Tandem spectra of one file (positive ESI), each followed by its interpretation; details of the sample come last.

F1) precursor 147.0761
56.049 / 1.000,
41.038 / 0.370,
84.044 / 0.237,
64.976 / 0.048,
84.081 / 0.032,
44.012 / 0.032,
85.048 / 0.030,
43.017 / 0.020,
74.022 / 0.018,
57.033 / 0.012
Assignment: Neutral formula C5H10N2O3 ([M+H]+); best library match Glutamine, SMILES O=C(O)C(N)CCC(=N)O. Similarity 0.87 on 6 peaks. It comes off at 0.8 min.
Peaks:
  84.044 C4H6NO+ loss of CH5NO2
  57.033 C3H5O+ loss of C2H6N2O2
  56.049 C3H6N+ loss of C2H5NO3
  44.012 CH2NO+
  41.038 C3H5+

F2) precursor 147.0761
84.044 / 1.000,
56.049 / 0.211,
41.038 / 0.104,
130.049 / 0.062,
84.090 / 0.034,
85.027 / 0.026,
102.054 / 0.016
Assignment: Putatively Glutamine (C5H10N2O3, [M+H]+): N=C(O)CCC(N)C(=O)O Stereochemistry is not determined. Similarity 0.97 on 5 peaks. It comes off at 0.8 min.
Peaks:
  130.049 C5H8NO3+ loss of NH3
  84.044 C4H6NO+ loss of CH5NO2
  56.049 C3H6N+ loss of C2H5NO3
  41.038 C3H5+

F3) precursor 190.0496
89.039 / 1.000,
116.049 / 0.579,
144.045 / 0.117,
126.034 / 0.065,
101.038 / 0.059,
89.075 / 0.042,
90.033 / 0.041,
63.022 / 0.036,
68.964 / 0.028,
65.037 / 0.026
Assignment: Kynurenic acid, C10H7NO3, [M+H]+, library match (level 2). SMILES O=C(O)c1cc(=O)c2ccccc2[nH]1 A positional isomer or stereoisomer could give the same spectrum. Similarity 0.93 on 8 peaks. It comes off at 0.9 min.
Peaks:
  144.045 C9H6NO+ loss of CH2O2
  116.049 C8H6N+ loss of C2H2O3
  101.038 C8H5+ loss of C2H3NO3
  90.033 C6H4N+
  89.039 C7H5+
  65.037 C5H5+
  63.022 C5H3+

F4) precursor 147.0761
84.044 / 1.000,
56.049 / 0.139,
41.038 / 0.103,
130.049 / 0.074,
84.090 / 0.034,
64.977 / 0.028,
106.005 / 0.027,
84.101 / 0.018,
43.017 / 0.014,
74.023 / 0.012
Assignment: Best structure, with high confidence: Glutamine, NC(=O)CCC(N)C(=O)O (C5H10N2O3, [M+H]+). Likely class: Carboxylic acids and derivatives. Confidence 0.94. It comes off at 0.9 min.
Peaks:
  130.049 C5H8NO3+ loss of NH3
  84.044 C4H6NO+ loss of CH5NO2
  56.049 C3H6N+ loss of C2H5NO3
  41.038 C3H5+
Structure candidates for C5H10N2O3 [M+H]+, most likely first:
  Glutamine, NC(=O)CCC(N)C(=O)O: 0.94
  not listed: 0.06

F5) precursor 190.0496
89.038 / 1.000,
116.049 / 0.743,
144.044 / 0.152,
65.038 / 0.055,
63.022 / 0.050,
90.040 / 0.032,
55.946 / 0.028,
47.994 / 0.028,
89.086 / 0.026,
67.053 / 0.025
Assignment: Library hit: Kynurenic acid; C10H7NO3; [M+H]+; O=C(O)c1cc(=O)c2ccccc2[nH]1. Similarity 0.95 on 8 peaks. It comes off at 0.9 min.
Peaks:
  144.044 C9H6NO+ loss of CH2O2
  116.049 C8H6N+ loss of C2H2O3
  89.038 C7H5+
  65.038 C5H5+
  63.022 C5H3+

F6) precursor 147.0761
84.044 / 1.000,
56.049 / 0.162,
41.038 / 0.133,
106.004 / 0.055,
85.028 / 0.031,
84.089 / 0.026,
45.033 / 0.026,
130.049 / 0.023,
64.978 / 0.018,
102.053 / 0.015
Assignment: [M+H]+ of Glutamine (C5H10N2O3); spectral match. N=C(O)CCC(N)C(=O)O Regioisomers cannot be ruled out by MS2. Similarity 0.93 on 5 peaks. It comes off at 1.0 min.
Peaks:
  130.049 C5H8NO3+ loss of NH3
  85.028 C4H5O2+ loss of CH6N2O
  84.044 C4H6NO+ loss of CH5NO2
  56.049 C3H6N+ loss of C2H5NO3
  41.038 C3H5+

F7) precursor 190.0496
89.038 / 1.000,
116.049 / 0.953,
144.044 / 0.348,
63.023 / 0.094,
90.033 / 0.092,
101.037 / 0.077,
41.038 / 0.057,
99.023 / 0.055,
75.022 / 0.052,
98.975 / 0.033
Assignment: Putatively Kynurenic acid (C10H7NO3, [M+H]+): O=C(O)c1cc(=O)c2ccccc2[nH]1. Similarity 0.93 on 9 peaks. It comes off at 1.0 min.
Peaks:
  144.044 C9H6NO+ loss of CH2O2
  116.049 C8H6N+ loss of C2H2O3
  90.033 C6H4N+
  89.038 C7H5+
  63.023 C5H3+

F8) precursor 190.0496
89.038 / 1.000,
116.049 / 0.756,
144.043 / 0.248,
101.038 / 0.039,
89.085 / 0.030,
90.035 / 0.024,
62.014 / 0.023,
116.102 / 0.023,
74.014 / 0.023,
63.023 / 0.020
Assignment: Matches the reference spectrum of Kynurenic acid. Formula C10H7NO3, ion [M+H]+, structure O=C(O)c1cc(=O)c2ccccc2[nH]1. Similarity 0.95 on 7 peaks. It comes off at 1.0 min.
Peaks:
  144.043 C9H6NO+ loss of CH2O2
  116.049 C8H6N+ loss of C2H2O3
  101.038 C8H5+ loss of C2H3NO3
  89.038 C7H5+
  63.023 C5H3+

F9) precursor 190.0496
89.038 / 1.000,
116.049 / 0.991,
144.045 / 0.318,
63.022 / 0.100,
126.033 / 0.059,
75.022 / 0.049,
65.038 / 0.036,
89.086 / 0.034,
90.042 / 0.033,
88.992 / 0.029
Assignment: [M+H]+ of Kynurenic acid (C10H7NO3); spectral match. c1cccc2c(=O)cc(C(=O)O)[nH]c12 Stereochemistry is not determined. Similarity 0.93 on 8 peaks. It comes off at 1.1 min.
Peaks:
  144.045 C9H6NO+ loss of CH2O2
  116.049 C8H6N+ loss of C2H2O3
  89.038 C7H5+
  65.038 C5H5+
  63.022 C5H3+

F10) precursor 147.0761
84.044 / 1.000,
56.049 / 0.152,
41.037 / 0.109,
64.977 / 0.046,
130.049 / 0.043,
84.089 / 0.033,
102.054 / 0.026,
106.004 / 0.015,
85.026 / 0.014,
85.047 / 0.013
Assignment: Level 2: Glutamine | C5H10N2O3 | [M+H]+ | N=C(O)CCC(N)C(=O)O. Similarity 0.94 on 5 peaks. It comes off at 1.1 min.
Peaks:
  130.049 C5H8NO3+ loss of NH3
  84.044 C4H6NO+ loss of CH5NO2
  56.049 C3H6N+ loss of C2H5NO3

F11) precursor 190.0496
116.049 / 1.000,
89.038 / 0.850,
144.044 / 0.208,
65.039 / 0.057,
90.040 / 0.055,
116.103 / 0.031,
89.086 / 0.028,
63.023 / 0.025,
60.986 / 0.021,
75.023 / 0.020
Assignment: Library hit: Kynurenic acid; C10H7NO3; [M+H]+; O=C(O)c1cc(=O)c2ccccc2[nH]1. Isomers are not excluded. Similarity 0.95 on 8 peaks. It comes off at 1.1 min.
Peaks:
  144.044 C9H6NO+ loss of CH2O2
  116.049 C8H6N+ loss of C2H2O3
  89.038 C7H5+
  65.039 C5H5+
  63.023 C5H3+

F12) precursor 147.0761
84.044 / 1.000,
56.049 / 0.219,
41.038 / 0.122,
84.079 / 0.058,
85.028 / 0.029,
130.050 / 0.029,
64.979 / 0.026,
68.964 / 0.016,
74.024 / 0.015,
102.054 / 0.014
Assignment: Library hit: Glutamine; C5H10N2O3; [M+H]+; N=C(O)CCC(N)C(=O)O. Stereochemistry is not determined. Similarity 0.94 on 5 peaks. It comes off at 1.2 min.
Peaks:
  130.050 C5H8NO3+ loss of NH3
  85.028 C4H5O2+ loss of CH6N2O
  84.044 C4H6NO+ loss of CH5NO2
  56.049 C3H6N+ loss of C2H5NO3
  41.038 C3H5+

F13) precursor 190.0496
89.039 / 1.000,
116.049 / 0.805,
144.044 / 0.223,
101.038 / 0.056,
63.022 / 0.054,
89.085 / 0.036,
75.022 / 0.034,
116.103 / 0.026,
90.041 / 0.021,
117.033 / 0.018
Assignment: [M+H]+, C10H7NO3, O=C(O)c1cc(=O)c2ccccc2[nH]1, Kynurenic acid [level 2] Stereochemistry is not determined. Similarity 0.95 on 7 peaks. It comes off at 1.2 min.
Peaks:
  144.044 C9H6NO+ loss of CH2O2
  116.049 C8H6N+ loss of C2H2O3
  101.038 C8H5+ loss of C2H3NO3
  89.039 C7H5+
  63.022 C5H3+

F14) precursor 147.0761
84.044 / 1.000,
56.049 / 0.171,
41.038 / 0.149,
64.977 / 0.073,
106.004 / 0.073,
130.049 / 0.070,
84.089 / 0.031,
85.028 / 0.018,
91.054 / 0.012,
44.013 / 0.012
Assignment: [M+H]+ of Glutamine (C5H10N2O3); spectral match. N=C(O)CCC(N)C(=O)O. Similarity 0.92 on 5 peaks. It comes off at 1.2 min.
Peaks:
  130.049 C5H8NO3+ loss of NH3
  85.028 C4H5O2+ loss of CH6N2O
  84.044 C4H6NO+ loss of CH5NO2
  56.049 C3H6N+ loss of C2H5NO3
  41.038 C3H5+

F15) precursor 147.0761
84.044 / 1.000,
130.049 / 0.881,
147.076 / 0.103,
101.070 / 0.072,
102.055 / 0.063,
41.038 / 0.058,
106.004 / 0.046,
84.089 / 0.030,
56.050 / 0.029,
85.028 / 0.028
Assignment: Glutamine, C5H10N2O3, [M+H]+, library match (level 2). SMILES N=C(O)CCC(N)C(=O)O. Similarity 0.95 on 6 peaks. It comes off at 1.2 min.
Peaks:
  147.076 C5H11N2O3+ precursor
  130.049 C5H8NO3+ loss of NH3
  102.055 C4H8NO2+ loss of CH3NO
  101.070 C4H9N2O+ loss of CH2O2
  85.028 C4H5O2+ loss of CH6N2O
  84.044 C4H6NO+ loss of CH5NO2
  56.050 C3H6N+ loss of C2H5NO3

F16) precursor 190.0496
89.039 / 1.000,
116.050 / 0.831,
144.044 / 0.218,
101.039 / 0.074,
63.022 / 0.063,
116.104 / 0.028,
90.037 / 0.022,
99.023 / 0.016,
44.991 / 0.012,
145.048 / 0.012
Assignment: Putatively Kynurenic acid (C10H7NO3, [M+H]+): O=C(O)c1cc(=O)c2ccccc2[nH]1. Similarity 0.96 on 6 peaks. It comes off at 1.3 min.
Peaks:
  144.044 C9H6NO+ loss of CH2O2
  116.050 C8H6N+ loss of C2H2O3
  101.039 C8H5+ loss of C2H3NO3
  89.039 C7H5+
  63.022 C5H3+

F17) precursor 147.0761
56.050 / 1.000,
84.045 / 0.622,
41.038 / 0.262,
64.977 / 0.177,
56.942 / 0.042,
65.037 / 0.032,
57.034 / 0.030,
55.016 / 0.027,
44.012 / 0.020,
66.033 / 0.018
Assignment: Formula C5H10N2O3, ion [M+H]+. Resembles Glutamine (N=C(O)CCC(N)C(=O)O) but not peak for peak; possibly an isomer. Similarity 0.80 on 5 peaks. It comes off at 1.3 min.
Peaks:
  84.045 C4H6NO+ loss of CH5NO2
  57.034 C3H5O+ loss of C2H6N2O2
  56.050 C3H6N+ loss of C2H5NO3
  44.012 CH2NO+
  41.038 C3H5+

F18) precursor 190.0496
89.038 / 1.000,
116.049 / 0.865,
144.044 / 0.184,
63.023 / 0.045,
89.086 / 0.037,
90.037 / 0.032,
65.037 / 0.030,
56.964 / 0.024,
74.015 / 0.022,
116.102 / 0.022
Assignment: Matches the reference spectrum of Kynurenic acid. Formula C10H7NO3, ion [M+H]+, structure O=C(O)c1cc(=O)c2ccccc2[nH]1. Stereochemistry is not determined. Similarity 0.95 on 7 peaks. It comes off at 1.3 min.
Peaks:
  144.044 C9H6NO+ loss of CH2O2
  116.049 C8H6N+ loss of C2H2O3
  89.038 C7H5+
  65.037 C5H5+
  63.023 C5H3+

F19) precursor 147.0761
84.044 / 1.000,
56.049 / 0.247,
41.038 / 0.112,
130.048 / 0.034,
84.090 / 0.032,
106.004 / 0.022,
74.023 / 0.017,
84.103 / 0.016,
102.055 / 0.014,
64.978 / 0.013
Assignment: Best structure, with high confidence: Glutamine, NC(=O)CCC(N)C(=O)O (C5H10N2O3, [M+H]+). Likely class: Carboxylic acids and derivatives. Confidence 0.94. It comes off at 1.4 min.
Peaks:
  84.044 C4H6NO+ loss of CH5NO2
  56.049 C3H6N+ loss of C2H5NO3
  41.038 C3H5+
Structure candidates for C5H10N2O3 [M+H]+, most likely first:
  Glutamine, NC(=O)CCC(N)C(=O)O: 0.94
  not listed: 0.06

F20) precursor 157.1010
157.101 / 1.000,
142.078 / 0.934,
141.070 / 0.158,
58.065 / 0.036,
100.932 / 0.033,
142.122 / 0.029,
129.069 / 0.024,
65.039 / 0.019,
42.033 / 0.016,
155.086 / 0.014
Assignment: Composition C12H13+; not identified further. Confidence 1.00. It comes off at 1.5 min.
Peaks:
  157.101 C12H13+ precursor
  142.078 C11H10+•
  141.070 C11H9+ loss of CH4

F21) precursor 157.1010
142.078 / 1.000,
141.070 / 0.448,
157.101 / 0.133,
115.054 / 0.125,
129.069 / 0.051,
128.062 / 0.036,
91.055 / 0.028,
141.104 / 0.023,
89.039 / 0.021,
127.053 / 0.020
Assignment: Composition C12H13+; not identified further. Confidence 1.00. It comes off at 1.5 min.
Peaks:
  157.101 C12H13+ precursor
  142.078 C11H10+•
  129.069 C10H9+ loss of C2H4
  115.054 C9H7+ loss of C3H6

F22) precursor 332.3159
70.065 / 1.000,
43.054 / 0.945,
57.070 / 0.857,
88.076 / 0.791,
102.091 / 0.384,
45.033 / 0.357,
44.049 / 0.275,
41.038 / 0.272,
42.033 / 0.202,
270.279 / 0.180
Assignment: Composition C19H42NO3+; not identified further. Confidence 1.00. It comes off at 1.6 min.
Peaks:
  270.279 C17H36NO+ loss of C2H6O2
  102.091 C5H12NO+
  88.076 C4H10NO+
  70.065 C4H8N+
  57.070 C4H9+
  45.033 C2H5O+
  44.049 C2H6N+
  43.054 C3H7+
  42.033 C2H4N+
  41.038 C3H5+
Structure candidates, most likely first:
  tris(2-hydroxyethyl)-tridecylazanium, CCCCCCCCCCCCC[N+](CCO)(CCO)CCO as [M]+: 0.30
  2-[3-dodecoxypropyl(2-hydroxyethyl)amino]ethanol, CCCCCCCCCCCCOCCCN(CCO)CCO as [M+H]+: 0.08
  not listed: 0.62

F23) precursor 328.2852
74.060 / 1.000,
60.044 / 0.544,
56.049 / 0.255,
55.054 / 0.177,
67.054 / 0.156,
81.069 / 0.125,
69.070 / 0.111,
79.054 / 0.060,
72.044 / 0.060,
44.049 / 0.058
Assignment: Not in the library, but it fragments like 3-hydroxyhexadecanoyl serine (CCCCCCCCCCCCCC(O)CC(=O)NC(CO)C(=O)O) offset by -31.9898 = -O2. Likely C19H37NO3, observed as [M+H]+. The link is tentative. It comes off at 1.8 min.
Peaks:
  81.069 C6H9+
  74.060 C3H8NO+
  69.070 C5H9+
  67.054 C5H7+
  60.044 C2H6NO+
  56.049 C3H6N+
  55.054 C4H7+

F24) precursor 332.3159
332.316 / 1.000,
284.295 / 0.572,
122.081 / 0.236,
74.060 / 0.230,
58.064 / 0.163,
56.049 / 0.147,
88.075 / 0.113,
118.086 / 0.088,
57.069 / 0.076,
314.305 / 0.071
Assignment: Composition C19H42NO3+; not identified further. Confidence 0.94. It comes off at 1.8 min.
Peaks:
  332.316 C19H42NO3+ precursor
  314.305 C19H40NO2+ loss of H2O
  284.295 C18H38NO+ loss of CH4O2
  122.081 C4H12NO3+
  118.086 C5H12NO2+
  88.075 C4H10NO+
  74.060 C3H8NO+
  58.064 C3H8N+
  57.069 C4H9+
  56.049 C3H6N+

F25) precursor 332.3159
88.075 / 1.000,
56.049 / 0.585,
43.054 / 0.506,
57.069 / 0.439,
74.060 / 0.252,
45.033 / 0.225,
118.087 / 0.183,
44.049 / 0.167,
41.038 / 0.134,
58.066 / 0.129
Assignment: Composition C19H42NO3+; not identified further. Confidence 1.00. It comes off at 1.8 min.
Peaks:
  118.087 C5H12NO2+
  88.075 C4H10NO+
  74.060 C3H8NO+
  58.066 C3H8N+
  57.069 C4H9+
  56.049 C3H6N+
  45.033 C2H5O+
  44.049 C2H6N+
  43.054 C3H7+
  41.038 C3H5+

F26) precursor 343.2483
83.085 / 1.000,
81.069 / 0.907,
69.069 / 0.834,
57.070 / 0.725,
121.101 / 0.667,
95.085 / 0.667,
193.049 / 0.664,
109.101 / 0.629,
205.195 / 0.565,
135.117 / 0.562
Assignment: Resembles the [M+H-H2O]+ spectrum of MG 16:1 (m/z 311.2581); the precursor differs by +O2. That gives C19H35O5+. Probably two more oxygens; the site is not known. The scaffold is a hypothesis. It comes off at 2.1 min.
Peaks:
  135.117 C10H15+
  121.101 C9H13+
  109.101 C8H13+
  95.085 C7H11+
  83.085 C6H11+
  81.069 C6H9+
  69.069 C5H9+
  57.070 C4H9+

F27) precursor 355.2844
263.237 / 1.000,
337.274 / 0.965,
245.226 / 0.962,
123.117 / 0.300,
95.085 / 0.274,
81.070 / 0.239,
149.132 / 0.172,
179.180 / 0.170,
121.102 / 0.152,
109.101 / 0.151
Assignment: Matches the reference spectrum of MG 18:2: C21H38O4, ion [M+H]+. It comes off at 2.1 min.
Peaks:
  263.237 C18H31O+ loss of C3H8O3
  245.226 C18H29+
  179.180 C13H23+
  149.132 C11H17+
  123.117 C9H15+
  109.101 C8H13+
  95.085 C7H11+
  81.070 C6H9+

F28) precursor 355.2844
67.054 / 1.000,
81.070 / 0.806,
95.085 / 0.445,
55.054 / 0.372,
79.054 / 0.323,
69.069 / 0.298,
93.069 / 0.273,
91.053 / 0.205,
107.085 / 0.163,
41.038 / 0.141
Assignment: Tentative: MG 18:2 (C21H38O4, [M+H]+). The chain is known only by its carbons and double bonds. It comes off at 2.1 min.
Peaks:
  107.085 C8H11+
  95.085 C7H11+
  93.069 C7H9+
  91.053 C7H7+
  81.070 C6H9+
  79.054 C6H7+
  69.069 C5H9+
  67.054 C5H7+
  55.054 C4H7+

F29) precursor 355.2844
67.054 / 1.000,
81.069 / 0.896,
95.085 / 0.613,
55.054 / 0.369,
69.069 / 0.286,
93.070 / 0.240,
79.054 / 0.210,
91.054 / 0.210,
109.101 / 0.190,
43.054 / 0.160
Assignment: [M+H]+ of C21H38O4. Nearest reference: MG 18:2; the fit is partial. It comes off at 2.2 min.
Peaks:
  109.101 C8H13+
  95.085 C7H11+
  93.070 C7H9+
  91.054 C7H7+
  81.069 C6H9+
  79.054 C6H7+
  69.069 C5H9+
  67.054 C5H7+
  55.054 C4H7+

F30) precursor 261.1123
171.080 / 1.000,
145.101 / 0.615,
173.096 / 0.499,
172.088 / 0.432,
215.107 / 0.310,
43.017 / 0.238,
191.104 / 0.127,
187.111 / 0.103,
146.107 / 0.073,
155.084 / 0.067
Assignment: Likely formula C15H16O4 ([M+H]+, ion C15H17O4+). Confidence 0.95. It comes off at 2.6 min.
Peaks:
  187.111 C13H15O+ loss of C2H2O3
  173.096 C12H13O+ loss of C3H4O3
  172.088 C12H12O+•
  171.080 C12H11O+ loss of C3H6O3
  145.101 C11H13+
  43.017 C2H3O+
Structure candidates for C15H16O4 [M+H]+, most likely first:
  CC1=CC(=O)C2=C(C)CC3OC(=O)C(C)(O)C3C=C12: 0.14
  not listed: 0.86

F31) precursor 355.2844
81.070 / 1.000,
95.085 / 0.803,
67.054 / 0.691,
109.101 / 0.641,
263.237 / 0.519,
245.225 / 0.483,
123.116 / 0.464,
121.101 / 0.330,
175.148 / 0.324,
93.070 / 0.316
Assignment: Composition C21H39O4+; not identified further. Confidence 1.00. It comes off at 2.7 min.
Peaks:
  263.237 C18H31O+ loss of C3H8O3
  245.225 C18H29+
  175.148 C13H19+
  123.116 C9H15+
  121.101 C9H13+
  109.101 C8H13+
  95.085 C7H11+
  93.070 C7H9+
  81.070 C6H9+
  67.054 C5H7+

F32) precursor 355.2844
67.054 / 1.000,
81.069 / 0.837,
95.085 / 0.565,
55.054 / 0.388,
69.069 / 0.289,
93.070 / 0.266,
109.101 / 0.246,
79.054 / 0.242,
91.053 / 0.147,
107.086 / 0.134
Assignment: Tentative: MG 18:2 (C21H38O4, [M+H]+). The chain is known only by its carbons and double bonds. It comes off at 2.7 min.
Peaks:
  109.101 C8H13+
  107.086 C8H11+
  95.085 C7H11+
  93.070 C7H9+
  91.053 C7H7+
  81.069 C6H9+
  79.054 C6H7+
  69.069 C5H9+
  67.054 C5H7+
  55.054 C4H7+

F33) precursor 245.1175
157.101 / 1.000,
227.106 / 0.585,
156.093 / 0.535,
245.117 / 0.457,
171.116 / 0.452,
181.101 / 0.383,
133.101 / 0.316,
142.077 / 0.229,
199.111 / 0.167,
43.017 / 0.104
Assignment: Composition C15H17O3+; not identified further. Confidence 1.00. It comes off at 2.7 min.
Peaks:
  245.117 C15H17O3+ precursor
  227.106 C15H15O2+ loss of H2O
  199.111 C14H15O+ loss of CH2O2
  181.101 C14H13+ loss of CH2O2 + H2O
  171.116 C13H15+ loss of C2H2O3
  157.101 C12H13+ loss of C3H4O3
  156.093 C12H12+•
  142.077 C11H10+•
  133.101 C10H13+
  43.017 C2H3O+

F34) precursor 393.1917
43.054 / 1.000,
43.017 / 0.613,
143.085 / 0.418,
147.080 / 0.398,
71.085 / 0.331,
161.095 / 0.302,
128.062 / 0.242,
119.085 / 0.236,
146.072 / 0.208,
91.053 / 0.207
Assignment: Likely formula C21H28O7 ([M+H]+, ion C21H29O7+). Confidence 0.94. It comes off at 2.7 min.
Peaks:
  161.095 C11H13O+
  147.080 C10H11O+
  146.072 C10H10O+•
  143.085 C11H11+
  128.062 C10H8+•
  119.085 C9H11+
  91.053 C7H7+
  71.085 C5H11+
  43.054 C3H7+
  43.017 C2H3O+

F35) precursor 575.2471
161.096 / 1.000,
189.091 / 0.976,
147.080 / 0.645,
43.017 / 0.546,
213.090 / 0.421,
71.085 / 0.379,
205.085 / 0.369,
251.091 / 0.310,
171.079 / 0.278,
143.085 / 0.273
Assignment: Likely formula C28H40O11 ([M+Na]+, ion C28H40NaO11+). This ion alone may not settle the call. Confidence 0.90. It comes off at 2.8 min.
Peaks:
  251.091 C13H15O5+
  213.090 C14H13O2+
  205.085 C12H13O3+
  189.091 C12H13O2+
  171.079 C12H11O+
  161.096 C11H13O+
  147.080 C10H11O+
  143.085 C11H11+
  71.085 C5H11+
  43.017 C2H3O+

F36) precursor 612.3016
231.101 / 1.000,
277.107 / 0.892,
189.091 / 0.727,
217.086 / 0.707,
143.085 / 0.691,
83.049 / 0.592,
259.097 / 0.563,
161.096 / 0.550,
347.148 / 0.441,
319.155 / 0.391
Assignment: Composition C30H46NO12+; not identified further. Likely class: Carboxylic acids and derivatives. Confidence 0.97. It comes off at 3.0 min.
Peaks:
  347.148 C19H23O6+
  319.155 C21H21NO2+•
  277.107 C15H17O5+
  231.101 C14H15O3+
  217.086 C13H13O3+
  189.091 C12H13O2+
  161.096 C11H13O+
  143.085 C11H11+
  83.049 C5H7O+

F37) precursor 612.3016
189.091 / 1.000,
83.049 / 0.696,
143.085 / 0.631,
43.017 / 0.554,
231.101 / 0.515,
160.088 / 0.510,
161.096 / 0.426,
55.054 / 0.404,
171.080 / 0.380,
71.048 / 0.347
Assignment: Likely formula C30H42O12 ([M+NH4]+, ion C30H46NO12+). Confidence 0.96. It comes off at 3.0 min.
Peaks:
  231.101 C14H15O3+
  189.091 C12H13O2+
  171.080 C12H11O+
  161.096 C11H13O+
  160.088 C11H12O+•
  143.085 C11H11+
  83.049 C5H7O+
  71.048 C4H7O+
  55.054 C4H7+
  43.017 C2H3O+
Structure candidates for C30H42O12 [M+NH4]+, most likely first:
  CC=C(C)C(=O)OC1C(C)=C2C(C1OC(=O)CCC)C(C)(OC(C)=O)CC(OC(=O)CCC)C1(O)C2OC(=O)C1(C)O: 0.43
  not listed: 0.57

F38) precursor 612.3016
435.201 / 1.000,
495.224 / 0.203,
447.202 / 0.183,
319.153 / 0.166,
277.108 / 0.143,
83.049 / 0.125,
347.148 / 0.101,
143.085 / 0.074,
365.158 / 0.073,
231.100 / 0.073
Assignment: Composition C30H46NO12+; not identified further. Confidence 0.97. It comes off at 3.0 min.
Peaks:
  495.224 C28H33NO7+•
  447.202 C27H29NO5+•
  435.201 C23H31O8+
  365.158 C19H25O7+
  347.148 C19H23O6+
  319.153 C18H23O5+
  143.085 C11H11+
  83.049 C5H7O+

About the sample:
Sample origin: Thapsia garganica
Preparation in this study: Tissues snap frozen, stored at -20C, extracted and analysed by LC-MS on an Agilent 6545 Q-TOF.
Dataset: Thapsia Chemical Defense
Accession: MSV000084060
